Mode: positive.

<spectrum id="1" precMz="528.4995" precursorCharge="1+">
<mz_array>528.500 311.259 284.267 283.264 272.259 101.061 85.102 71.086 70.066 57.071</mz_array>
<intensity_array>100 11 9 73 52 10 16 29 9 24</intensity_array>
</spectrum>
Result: Ion formula probably C32H66NO4+. Retention 9.2 min.
Peak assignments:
  57.071 C4H9+
  71.086 C5H11+
  85.102 C6H13+
  101.061 C5H9O2+
  272.259 C16H34NO2+
  283.264 C18H35O2+
  528.500 C32H66NO4+ precursor

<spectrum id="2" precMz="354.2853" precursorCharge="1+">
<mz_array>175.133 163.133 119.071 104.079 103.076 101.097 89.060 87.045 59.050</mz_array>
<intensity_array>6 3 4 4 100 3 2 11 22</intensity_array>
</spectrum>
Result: C17H40NO6+; most likely C17H36O6 as [M+NH4]+. No structure assigned. Class: Organooxygen compounds. Retention 9.2 min.
Peak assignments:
  59.050 C3H7O+
  87.045 C4H7O2+
  103.076 C5H11O2+
  175.133 C9H19O3+
Structure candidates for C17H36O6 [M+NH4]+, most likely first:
  CCCCOCCOCCOCOCCOCCOCCCC (0.42)
  none of these (0.58)

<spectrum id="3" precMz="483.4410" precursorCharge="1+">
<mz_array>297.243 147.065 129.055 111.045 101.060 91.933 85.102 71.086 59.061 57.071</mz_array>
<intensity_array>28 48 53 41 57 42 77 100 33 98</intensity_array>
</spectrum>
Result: C30H59O4+; most likely C30H58O4 as [M+H]+. No structure assigned. Class: Fatty Acyls. Retention 9.1 min.
Peak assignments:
  57.071 C4H9+
  71.086 C5H11+
  85.102 C6H13+
  101.060 C5H9O2+
  111.045 C6H7O2+
  129.055 C6H9O3+
  147.065 C6H11O4+
  297.243 C18H33O3+
Structure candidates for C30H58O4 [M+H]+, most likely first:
  bis(10-methylundecyl) hexanedioate, CC(C)CCCCCCCCCOC(=O)CCCCC(=O)OCCCCCCCCCC(C)C (0.24)
  didodecyl hexanedioate, CCCCCCCCCCCCOC(=O)CCCCC(=O)OCCCCCCCCCCCC (0.09)
  bis(2-ethyldecyl) hexanedioate, CCCCCCCCC(CC)COC(=O)CCCCC(=O)OCC(CC)CCCCCCCC (0.05)
  bis(2-butyloctyl) hexanedioate, CCCCCCC(CCCC)COC(=O)CCCCC(=O)OCC(CCCC)CCCCCC (0.04)
  none of these (0.58)

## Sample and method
Species: Homo sapiens
Acquired on: Q-Exactive
Preparation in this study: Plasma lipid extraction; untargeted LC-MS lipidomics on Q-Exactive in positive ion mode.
Method: positive mode LC-MS, Q-Exactive
Material: plasma
Clinical group: early-stage lung cancer
Study: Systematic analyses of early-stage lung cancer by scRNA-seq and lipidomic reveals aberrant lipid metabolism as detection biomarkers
